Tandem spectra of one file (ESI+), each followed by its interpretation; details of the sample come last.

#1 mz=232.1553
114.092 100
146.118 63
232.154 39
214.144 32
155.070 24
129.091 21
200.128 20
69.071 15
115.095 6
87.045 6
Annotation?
Composition C11H22NO4+; not identified further. RT 4.2 min.
Peak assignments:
- 69.071 C5H9+
- 87.045 C4H7O2+
- 114.092 C6H12NO+
- 129.091 C7H13O2+
- 146.118 C7H16NO2+
- 155.070 C8H11O3+
- 200.128 C10H18NO3+
- 214.144 C11H20NO3+
- 232.154 precursor

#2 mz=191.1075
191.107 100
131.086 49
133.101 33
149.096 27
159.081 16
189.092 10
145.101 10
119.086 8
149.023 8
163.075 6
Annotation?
Composition C12H15O2+; not identified further. RT 4.3 min.
Peak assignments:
- 119.086 C9H11+
- 131.086 C10H11+
- 133.101 C10H13+
- 145.101 C11H13+
- 149.096 C10H13O+
- 159.081 C11H11O+
- 163.075 C10H11O2+
- 191.107 precursor

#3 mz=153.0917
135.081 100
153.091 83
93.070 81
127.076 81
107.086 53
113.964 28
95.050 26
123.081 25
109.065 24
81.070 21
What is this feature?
Composition C9H13O2+; not identified further. RT 4.2 min.
Peak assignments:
- 81.070 C6H9+
- 93.070 C7H9+
- 95.050 C6H7O+
- 107.086 C8H11+
- 109.065 C7H9O+
- 123.081 C8H11O+
- 127.076 C7H11O2+
- 135.081 C9H11O+
- 153.091 precursor

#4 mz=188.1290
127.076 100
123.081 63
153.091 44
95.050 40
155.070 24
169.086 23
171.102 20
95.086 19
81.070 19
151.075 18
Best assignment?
C9H18NO3+; most likely C9H14O3 as [M+NH4]+. No structure assigned. RT 4.2 min.
Peak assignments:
- 81.070 C6H9+
- 95.050 C6H7O+
- 95.086 C7H11+
- 123.081 C8H11O+
- 127.076 C7H11O2+
- 153.091 C9H13O2+
- 171.102 C9H15O3+

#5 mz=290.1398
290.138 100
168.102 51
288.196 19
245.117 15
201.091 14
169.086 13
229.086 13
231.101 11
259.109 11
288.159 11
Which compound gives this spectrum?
Composition C16H20NO4+; not identified further. RT 4.2 min.
Peak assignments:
- 168.102 C9H14NO2+
- 169.086 C9H13O3+
- 201.091 C13H13O2+
- 229.086 C14H13O3+
- 231.101 C14H15O3+
- 245.117 C15H17O3+
- 290.138 precursor

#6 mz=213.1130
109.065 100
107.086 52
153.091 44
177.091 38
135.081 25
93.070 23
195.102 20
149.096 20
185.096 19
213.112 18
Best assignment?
Composition C11H17O4+; not identified further. RT 4.2 min.
Peak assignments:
- 93.070 C7H9+
- 107.086 C8H11+
- 109.065 C7H9O+
- 135.081 C9H11O+
- 149.096 C10H13O+
- 153.091 C9H13O2+
- 177.091 C11H13O2+
- 195.102 C11H15O3+
- 213.112 precursor

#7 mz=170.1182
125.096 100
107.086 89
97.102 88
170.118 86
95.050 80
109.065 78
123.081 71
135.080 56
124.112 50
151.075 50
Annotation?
Composition C9H16NO2+; not identified further. RT 4.2 min.
Peak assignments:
- 95.050 C6H7O+
- 97.102 C7H13+
- 107.086 C8H11+
- 109.065 C7H9O+
- 123.081 C8H11O+
- 124.112 C8H14N+
- 125.096 C8H13O+
- 135.080 C9H11O+
- 170.118 precursor

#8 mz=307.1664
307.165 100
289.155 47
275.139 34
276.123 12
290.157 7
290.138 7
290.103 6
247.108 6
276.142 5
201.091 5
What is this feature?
Composition C16H23N2O4+; not identified further. RT 4.2 min.
Peak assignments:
- 201.091 C13H13O2+
- 247.108 C13H15N2O3+
- 275.139 C15H19N2O3+
- 276.123 C15H18NO4+
- 289.155 C16H21N2O3+
- 290.138 C16H20NO4+
- 307.165 precursor

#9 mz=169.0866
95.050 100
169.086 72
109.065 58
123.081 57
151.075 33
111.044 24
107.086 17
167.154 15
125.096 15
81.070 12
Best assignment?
Composition C9H13O3+; not identified further. RT 4.2 min.
Peak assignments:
- 81.070 C6H9+
- 95.050 C6H7O+
- 107.086 C8H11+
- 109.065 C7H9O+
- 111.044 C6H7O2+
- 123.081 C8H11O+
- 125.096 C8H13O+
- 151.075 C9H11O2+
- 169.086 precursor

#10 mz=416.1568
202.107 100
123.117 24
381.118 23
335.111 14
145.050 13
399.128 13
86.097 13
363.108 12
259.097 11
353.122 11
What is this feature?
Ion formula probably C18H26NO10+. RT 4.2 min.
Peak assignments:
- 86.097 C5H12N+
- 123.117 C9H15+
- 145.050 C6H9O4+
- 202.107 C9H16NO4+
- 259.097 C15H15O4+
- 335.111 C17H19O7+
- 353.122 C17H21O8+
- 363.108 C18H19O8+
- 381.118 C18H21O9+
- 399.128 C18H23O10+

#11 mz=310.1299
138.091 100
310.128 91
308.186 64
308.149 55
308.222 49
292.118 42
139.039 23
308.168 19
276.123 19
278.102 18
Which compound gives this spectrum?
Composition C15H20NO6+; not identified further. RT 4.2 min.
Peak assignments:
- 138.091 C8H12NO+
- 139.039 C7H7O3+
- 278.102 C14H16NO5+
- 292.118 C15H18NO5+
- 310.128 precursor

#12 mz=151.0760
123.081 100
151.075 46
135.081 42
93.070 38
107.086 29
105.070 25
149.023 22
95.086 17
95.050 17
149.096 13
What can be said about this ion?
Composition C9H11O2+; not identified further. RT 4.2 min.
Peak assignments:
- 93.070 C7H9+
- 95.050 C6H7O+
- 95.086 C7H11+
- 105.070 C8H9+
- 107.086 C8H11+
- 123.081 C8H11O+
- 151.075 precursor

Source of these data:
Listed for the study as a whole: Synechococcus, environmental samples
Mass spectrometer: Q Exactive HF-X
Preparation in this study: Solid-phase extracted (PPL) marine DOM samples; LC-MS/MS on Q Exactive HF-X, positive ionisation, MS2 acquisition.
Study design: Interlaboratory comparison of LC-MS analysis of marine dissolved organic matter and algal extracts. Runs are replicate injections of DOM samples and blanks from one lab in positive mode.
Method: positive mode, MS2, Q Exactive HF-X
Study: DOM Interlab-LCMS 2021 - lab 18
Keywords: DOM, Interlab LCMS
